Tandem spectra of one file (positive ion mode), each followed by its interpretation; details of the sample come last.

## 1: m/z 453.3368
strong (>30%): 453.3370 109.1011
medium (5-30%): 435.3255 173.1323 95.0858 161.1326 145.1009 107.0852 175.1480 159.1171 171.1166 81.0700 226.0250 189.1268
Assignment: Ion formula C30H45O3+; adduct and structure open. RT 3.6 min.
Fragment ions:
453.3370 C30H45O3+ precursor
435.3255 C30H43O2+ loss of H2O
189.1268 C13H17O+
175.1480 C13H19+
173.1323 C13H17+
171.1166 C13H15+
161.1326 C12H17+
159.1171 C12H15+
145.1009 C11H13+
109.1011 C8H13+
107.0852 C8H11+
95.0858 C7H11+
81.0700 C6H9+

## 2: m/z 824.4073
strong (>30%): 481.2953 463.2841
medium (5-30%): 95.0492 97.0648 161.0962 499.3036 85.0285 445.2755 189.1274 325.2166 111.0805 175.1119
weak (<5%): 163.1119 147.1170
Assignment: C41H62NO16+; most likely C41H58O16 as [M+NH4]+. No structure assigned. Class: Steroids and steroid derivatives. RT 3.8 min.
Fragment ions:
499.3036 C30H43O6+
481.2953 C30H41O5+
463.2841 C30H39O4+
445.2755 C30H37O3+
325.2166 C22H29O2+
189.1274 C13H17O+
175.1119 C12H15O+
163.1119 C11H15O+
161.0962 C11H13O+
147.1170 C11H15+
111.0805 C7H11O+
97.0648 C6H9O+
95.0492 C6H7O+
85.0285 C4H5O2+
Possible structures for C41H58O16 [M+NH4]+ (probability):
CC(=O)OC(C)(C)C=CC(=O)C(C)(O)C1C(O)CC2(C)C3CC=C4C(CC(OC5OC(COC(=O)CC(=O)O)C(O)C(O)C5O)C(=O)C4(C)C)C3(C)C(=O)CC12C (in silico) (21%)
not listed (79%)

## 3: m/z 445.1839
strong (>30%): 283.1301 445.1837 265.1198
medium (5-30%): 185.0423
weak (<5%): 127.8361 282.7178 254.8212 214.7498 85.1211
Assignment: Ion formula C22H30NaO8+; adduct and structure open. RT 3.4 min.
Fragment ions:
445.1837 C22H30NaO8+ precursor
283.1301 C16H20NaO3+ loss of C6H10O5
265.1198 C16H18NaO2+ loss of C6H12O6
185.0423 C6H10NaO5+

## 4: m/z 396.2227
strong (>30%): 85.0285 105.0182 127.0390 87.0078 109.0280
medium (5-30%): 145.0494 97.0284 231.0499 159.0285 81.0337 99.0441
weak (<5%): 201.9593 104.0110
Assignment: C17H34NO9+; most likely C17H30O9 as [M+NH4]+. No structure assigned. Class: Fatty Acyls. RT 3.6 min.
Fragment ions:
159.0285 C6H7O5+
145.0494 C6H9O4+
127.0390 C6H7O3+
109.0280 C6H5O2+
105.0182 C3H5O4+
99.0441 C5H7O2+
97.0284 C5H5O2+
87.0078 C3H3O3+
85.0285 C4H5O2+
81.0337 C5H5O+
Possible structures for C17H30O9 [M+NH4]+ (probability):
CCCCCCCCOC1OC(COC(=O)CC(=O)O)C(O)C(O)C1O (in silico) (17%)
not listed (83%)

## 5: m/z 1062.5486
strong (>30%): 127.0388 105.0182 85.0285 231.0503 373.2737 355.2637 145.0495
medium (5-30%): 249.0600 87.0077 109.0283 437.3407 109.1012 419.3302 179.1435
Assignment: C51H84NO22+; most likely C51H80O22 as [M+NH4]+. No structure assigned. Class: Prenol lipids. RT 3.6 min.
Fragment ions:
437.3407 C30H45O2+
419.3302 C30H43O+
373.2737 C24H37O3+
355.2637 C24H35O2+
249.0600 C9H13O8+
231.0503 C9H11O7+
179.1435 C12H19O+
145.0495 C6H9O4+
127.0388 C6H7O3+
109.1012 C8H13+
109.0283 C6H5O2+
105.0182 C3H5O4+
87.0077 C3H3O3+
85.0285 C4H5O2+

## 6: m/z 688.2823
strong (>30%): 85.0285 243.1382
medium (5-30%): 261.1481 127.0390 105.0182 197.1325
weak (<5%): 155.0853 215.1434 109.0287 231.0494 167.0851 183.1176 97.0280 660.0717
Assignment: C31H46NO16+; most likely C31H42O16 as [M+NH4]+. No structure assigned. RT 3.4 min.
Fragment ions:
261.1481 C16H21O3+
243.1382 C16H19O2+
215.1434 C15H19O+
197.1325 C15H17+
155.0853 C12H11+
127.0390 C6H7O3+
109.0287 C6H5O2+
105.0182 C3H5O4+
85.0285 C4H5O2+

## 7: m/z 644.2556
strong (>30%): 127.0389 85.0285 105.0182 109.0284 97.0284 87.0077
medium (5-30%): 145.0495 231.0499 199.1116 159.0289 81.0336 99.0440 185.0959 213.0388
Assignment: C29H42NO15+; most likely C29H38O15 as [M+NH4]+. No structure assigned. RT 3.6 min.
Fragment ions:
231.0499 C9H11O7+
213.0388 C9H9O6+
199.1116 C14H15O+
185.0959 C13H13O+
159.0289 C6H7O5+
145.0495 C6H9O4+
127.0389 C6H7O3+
109.0284 C6H5O2+
105.0182 C3H5O4+
99.0440 C5H7O2+
97.0284 C5H5O2+
87.0077 C3H3O3+
85.0285 C4H5O2+
81.0336 C5H5O+

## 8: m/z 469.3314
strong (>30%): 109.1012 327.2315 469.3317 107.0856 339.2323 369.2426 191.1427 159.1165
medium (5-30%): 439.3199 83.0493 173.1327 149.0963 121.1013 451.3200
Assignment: Ion formula C30H45O4+; adduct and structure open. RT 3.8 min.
Fragment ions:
469.3317 C30H45O4+ precursor
451.3200 C30H43O3+ loss of H2O
439.3199 C29H43O3+ loss of CH2O
369.2426 C24H33O3+ loss of C6H12O
339.2323 C23H31O2+ loss of C7H14O2
327.2315 C22H31O2+ loss of C8H14O2
191.1427 C13H19O+
173.1327 C13H17+
159.1165 C12H15+
149.0963 C10H13O+
121.1013 C9H13+
109.1012 C8H13+
107.0856 C8H11+
83.0493 C5H7O+

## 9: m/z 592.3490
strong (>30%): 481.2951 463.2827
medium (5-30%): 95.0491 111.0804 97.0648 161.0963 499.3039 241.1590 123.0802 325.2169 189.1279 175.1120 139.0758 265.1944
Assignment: C32H50NO9+; most likely C32H46O9 as [M+NH4]+. No structure assigned. Class: Steroids and steroid derivatives. RT 3.8 min.
Fragment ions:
499.3039 C30H43O6+ loss of C2H7NO3
481.2951 C30H41O5+ loss of C2H9NO4
463.2827 C30H39O4+ loss of C2H11NO5
325.2169 C22H29O2+
265.1944 C20H25+
241.1590 C17H21O+
189.1279 C13H17O+
175.1120 C12H15O+
161.0963 C11H13O+
139.0758 C8H11O2+
123.0802 C8H11O+
111.0804 C7H11O+
97.0648 C6H9O+
95.0491 C6H7O+
Possible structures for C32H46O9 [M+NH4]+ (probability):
Cucurbitacin A, CC(=O)OC(C)(C)C=CC(=O)C(C)(O)C1C(O)CC2(C)C3CC=C4C(CC(O)C(=O)C4(C)C)C3(CO)C(=O)CC12C (6%)
CC(C)(C=CC(=O)C(C)(O)C1C(O)CC2(C)C3CC=C4C(CC(O)C(=O)C4(C)C)C3(C)C(=O)CC12C)OC(=O)CO (in silico) (4%)
not listed (90%)

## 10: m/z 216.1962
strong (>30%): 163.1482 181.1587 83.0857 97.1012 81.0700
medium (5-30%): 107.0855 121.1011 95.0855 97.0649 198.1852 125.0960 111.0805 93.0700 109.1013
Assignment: Ion formula C12H26NO2+; adduct and structure open. RT 3.4 min.
Fragment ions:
198.1852 C12H24NO+ loss of H2O
181.1587 C12H21O+ loss of H2O + NH3
163.1482 C12H19+ loss of 2 H2O + NH3
121.1011 C9H13+ loss of C3H13NO2
111.0805 C7H11O+ loss of C5H15NO
109.1013 C8H13+ loss of C4H13NO2
107.0855 C8H11+ loss of C4H15NO2
97.1012 C7H13+ loss of C5H13NO2
97.0649 C6H9O+ loss of C6H17NO
95.0855 C7H11+ loss of C5H15NO2
93.0700 C7H9+ loss of C5H17NO2
83.0857 C6H11+ loss of C6H15NO2
81.0700 C6H9+ loss of C6H17NO2

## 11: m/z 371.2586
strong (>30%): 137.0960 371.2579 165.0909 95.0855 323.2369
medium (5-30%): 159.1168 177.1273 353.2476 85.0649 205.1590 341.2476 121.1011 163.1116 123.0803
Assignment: Ion formula C24H35O3+; adduct and structure open. Class: Steroids and steroid derivatives. RT 3.6 min.
Fragment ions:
371.2579 C24H35O3+ precursor
353.2476 C24H33O2+ loss of H2O
341.2476 C23H33O2+ loss of CH2O
323.2369 C23H31O+ loss of CH4O2
205.1590 C14H21O+ loss of C10H14O2
177.1273 C12H17O+ loss of C12H18O2
165.0909 C10H13O2+
163.1116 C11H15O+
159.1168 C12H15+
137.0960 C9H13O+
123.0803 C8H11O+
121.1011 C9H13+
95.0855 C7H11+
85.0649 C5H9O+

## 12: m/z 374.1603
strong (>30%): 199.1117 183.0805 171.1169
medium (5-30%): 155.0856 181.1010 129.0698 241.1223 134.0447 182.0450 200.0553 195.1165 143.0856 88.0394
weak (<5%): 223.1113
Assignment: Ion formula C20H24NO6+; adduct and structure open. Class: Carboxylic acids and derivatives. RT 3.5 min.
Fragment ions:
241.1223 C16H17O2+ loss of C4H7NO4
223.1113 C16H15O+ loss of C4H9NO5
200.0553 C8H10NO5+ loss of C12H14O
199.1117 C14H15O+ loss of C6H9NO5
195.1165 C15H15+ loss of C5H9NO6
183.0805 C13H11O+ loss of C7H13NO5
182.0450 C8H8NO4+ loss of C12H16O2
181.1010 C14H13+ loss of C6H11NO6
171.1169 C13H15+
155.0856 C12H11+
143.0856 C11H11+
134.0447 C4H8NO4+
129.0698 C10H9+
88.0394 C3H6NO2+

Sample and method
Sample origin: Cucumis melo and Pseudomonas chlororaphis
Acquired on: Q Exactive
Preparation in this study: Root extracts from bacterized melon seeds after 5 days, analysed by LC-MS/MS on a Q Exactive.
Sample: material: seed root; time: 5 days; strain: FZB42; setting: root position: mitad
Project: Bacterized roots 3
Repository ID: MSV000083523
